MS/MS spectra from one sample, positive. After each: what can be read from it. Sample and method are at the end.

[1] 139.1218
- ++++, above 60% of base peak: 139.1216 [C8H15N2+ (precursor)]
- ++, 5-25%: 94.0644 [C6H8N+ (C2H7N lost)], 96.0799 [C6H10N+ (C2H5N lost)], 97.0752 [C5H9N2+ (C3H6 lost)], 111.0907 [C6H11N2+ (C2H4 lost)], 122.0590, 122.0954 [C8H12N+ (NH3 lost)]
- +, below 5%: 80.0490 [C5H6N+ (C3H9N lost)], 82.0646 [C5H8N+ (C3H7N lost)], 83.0598 [C4H7N2+ (C4H8 lost)], 84.0802 [C5H10N+ (C3H5N lost)], 85.0754 [C4H9N2+ (C4H6 lost)], 96.0436, 96.0674, 98.0592, 98.0955 [C6H12N+ (C2H3N lost)], 110.0830, 111.0545, 112.0748, 121.0750, 124.0620, 124.0983
Likely formula C8H14N2 ([M+H]+, ion C8H15N2+). Retention 0.6 min.

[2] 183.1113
- ++++, above 60% of base peak: 183.1106 [C9H15N2O2+ (precursor)]
- +++, 25-60%: 165.1008 [C9H13N2O+ (H2O lost)]
- ++, 5-25%: 84.0802 [C5H10N+ (C4H5NO2 lost)], 98.0592 [C5H8NO+ (C4H7NO lost)], 100.0748 [C5H10NO+ (C4H5NO lost)], 113.0700 [C5H9N2O+ (C4H6O lost)], 113.9627, 123.0906 [C7H11N2+ (C2H4O2 lost)], 124.0747 [C7H10NO+ (C2H5NO lost)], 137.0696 [C7H9N2O+ (C2H6O lost)], 137.1061 [C8H13N2+ (CH2O2 lost)], 138.0903 [C8H12NO+ (CH3NO lost)], 138.1264, 151.0853 [C8H11N2O+ (CH4O lost)], 153.1010 [C8H13N2O+ (CH2O lost)], 165.0640, 166.0848 [C9H12NO2+ (NH3 lost)]
- +, below 5%: 96.0800 [C6H10N+ (C3H5NO2 lost)], 109.0751 [C6H9N2+ (C3H6O2 lost)], 125.0699 [C6H9N2O+ (C3H6O lost)], 155.1167 [C8H15N2O+ (CO lost)], 166.1045
Likely formula C9H14N2O2 ([M+H]+, ion C9H15N2O2+). Retention 0.5 min.

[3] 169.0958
- ++++, above 60% of base peak: 169.0957 [C8H13N2O2+ (precursor)]
- +++, 25-60%: 151.0853 [C8H11N2O+ (H2O lost)]
- ++, 5-25%: 82.0646 [C5H8N+ (C3H5NO2 lost)], 98.0592 [C5H8NO+ (C3H5NO lost)], 99.0908 [C5H11N2+ (C3H2O2 lost)], 109.0751 [C6H9N2+ (C2H4O2 lost)], 110.0591 [C6H8NO+ (C2H5NO lost)], 115.0856 [C5H11N2O+ (C3H2O lost)], 123.0542 [C6H7N2O+ (C2H6O lost)], 123.0906 [C7H11N2+ (CH2O2 lost)], 124.0746 [C7H10NO+ (CH3NO lost)], 127.0855 [C6H11N2O+ (C2H2O lost)], 137.0698 [C7H9N2O+ (CH4O lost)], 141.1010 [C7H13N2O+ (CO lost)], 151.1213, 152.0694 [C8H10NO2+ (NH3 lost)], 152.1057
- +, below 5%: 84.0438 [C4H6NO+ (C4H7NO lost)], 84.0802 [C5H10N+ (C3H3NO2 lost)], 100.0748 [C5H10NO+ (C3H3NO lost)], 124.1109, 151.0491
The ion is C8H13N2O2+. Retention 0.5 min.

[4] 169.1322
- ++++, above 60% of base peak: 169.1321 [C9H17N2O+ (precursor)]
- ++, 5-25%: 94.0280, 98.0593 [C5H8NO+ (C4H9N lost)], 110.0592 [C6H8NO+ (C3H9N lost)], 124.0747 [C7H10NO+ (C2H7N lost)], 127.0856 [C6H11N2O+ (C3H6 lost)], 141.1010 [C7H13N2O+ (C2H4 lost)], 151.0852, 152.0694, 152.1058 [C9H14NO+ (NH3 lost)]
- +, below 5%: 82.0646 [C5H8N+ (C4H9NO lost)], 84.0802 [C5H10N+ (C4H7NO lost)], 96.0800 [C6H10N+ (C3H7NO lost)], 99.0909 [C5H11N2+ (C4H6O lost)], 100.0749 [C5H10NO+ (C4H7N lost)], 113.0701 [C5H9N2O+ (C4H8 lost)], 123.0906 [C7H11N2+ (C2H6O lost)], 124.1111 [C8H14N+ (CH3NO lost)], 137.1062 [C8H13N2+ (CH4O lost)], 138.0902 [C8H12NO+ (CH5N lost)], 141.1375 [C8H17N2+ (CO lost)], 151.1217 [C9H15N2+ (H2O lost)]
Likely formula C9H16N2O ([M+H]+, ion C9H17N2O+). Retention 0.7 min.

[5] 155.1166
- ++++, above 60% of base peak: 155.1164 [C8H15N2O+ (precursor)]
- ++, 5-25%: 82.0645 [C5H8N+ (C3H7NO lost)], 84.0801 [C5H10N+ (C3H5NO lost)], 99.0908 [C5H11N2+ (C3H4O lost)], 110.0591 [C6H8NO+ (C2H7N lost)], 113.0699 [C5H9N2O+ (C3H6 lost)], 127.0854 [C6H11N2O+ (C2H4 lost)], 127.1218 [C7H15N2+ (CO lost)], 137.0696, 137.1060 [C8H13N2+ (H2O lost)], 138.0901 [C8H12NO+ (NH3 lost)]
- +, below 5%: 84.0438 [C4H6NO+ (C4H9N lost)], 86.0957 [C5H12N+ (C3H3NO lost)], 96.0435 [C5H6NO+ (C3H9N lost)], 96.0799 [C6H10N+ (C2H5NO lost)], 98.0592 [C5H8NO+ (C3H7N lost)], 98.0956 [C6H12N+ (C2H3NO lost)], 110.0955 [C7H12N+ (CH3NO lost)], 113.9627, 123.0905 [C7H11N2+ (CH4O lost)], 124.0746 [C7H10NO+ (CH5N lost)], 138.0538
The ion is C8H15N2O+. Retention 0.5 min.

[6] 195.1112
- ++++, above 60% of base peak: 195.1110 [C10H15N2O2+ (precursor)]
- ++, 5-25%: 98.0592 [C5H8NO+ (C5H7NO lost)], 177.1005 [C10H13N2O+ (H2O lost)]
- +, below 5%: 84.0801 [C5H10N+], 96.0436 [C5H6NO+ (C5H9NO lost)], 98.0956 [C6H12N+ (C4H3NO2 lost)], 110.0590 [C6H8NO+ (C4H7NO lost)], 112.0859, 135.0904 [C8H11N2+ (C2H4O2 lost)], 136.0746 [C8H10NO+ (C2H5NO lost)], 149.0694 [C8H9N2O+ (C2H6O lost)], 149.1059 [C9H13N2+ (CH2O2 lost)], 150.0903 [C9H12NO+ (CH3NO lost)], 151.0853 [C8H11N2O+ (C2H4O lost)], 153.1007 [C8H13N2O+ (C2H2O lost)], 163.0850 [C9H11N2O+ (CH4O lost)], 165.1010 [C9H13N2O+ (CH2O lost)], 167.1164 [C9H15N2O+ (CO lost)], 177.0651, 177.1366, 178.0841 [C10H12NO2+ (NH3 lost)], 178.1205
The ion is C10H15N2O2+. Retention 0.6 min.

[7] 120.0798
- ++++, above 60% of base peak: 120.0798 [C8H10N+ (precursor)]
- +++, 25-60%: 103.0534 [C8H7+ (NH3 lost)]
- ++, 5-25%: 93.0692 [C7H9+ (HCN lost)]
- +, below 5%: 79.0537, 80.0490 [C5H6N+ (C3H4 lost)], 91.0536 [C7H7+ (CH3N lost)], 92.0487, 93.0440, 95.0484, 118.0641
The ion is C8H10N+. Retention 0.5 min.

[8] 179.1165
- ++++, above 60% of base peak: 120.0798 [C8H10N+ (C2H5NO lost)], 179.1153 [C10H15N2O+ (precursor)]
- +++, 25-60%: 162.0900 [C10H12NO+ (NH3 lost)]
- ++, 5-25%: 134.0953 [C9H12N+ (CH3NO lost)], 151.0854 [C8H11N2O+ (C2H4 lost)], 161.0696, 161.1059 [C10H13N2+ (H2O lost)]
- +, below 5%: 82.0646, 84.0802, 105.0690, 121.0750, 134.0591, 136.0748, 137.0697, 150.0901 [C9H12NO+ (CH3N lost)], 151.1217 [C9H15N2+ (CO lost)], 162.0534
The ion is C10H15N2O+. Retention 0.7 min.

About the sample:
Organism: Homo sapiens
Mass spectrometer: Q Exactive
Study design: Extracts of about 1000 human tooth powders were profiled by LC-MS/MS. Most teeth were sorted by colour scale, and some were stained with coffee, tea, wine or tobacco extract and compared with stain controls.
Run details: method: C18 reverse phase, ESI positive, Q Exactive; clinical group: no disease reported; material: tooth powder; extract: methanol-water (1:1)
Dataset: phase2 1000 teeth
Tags: Teeth, Stains
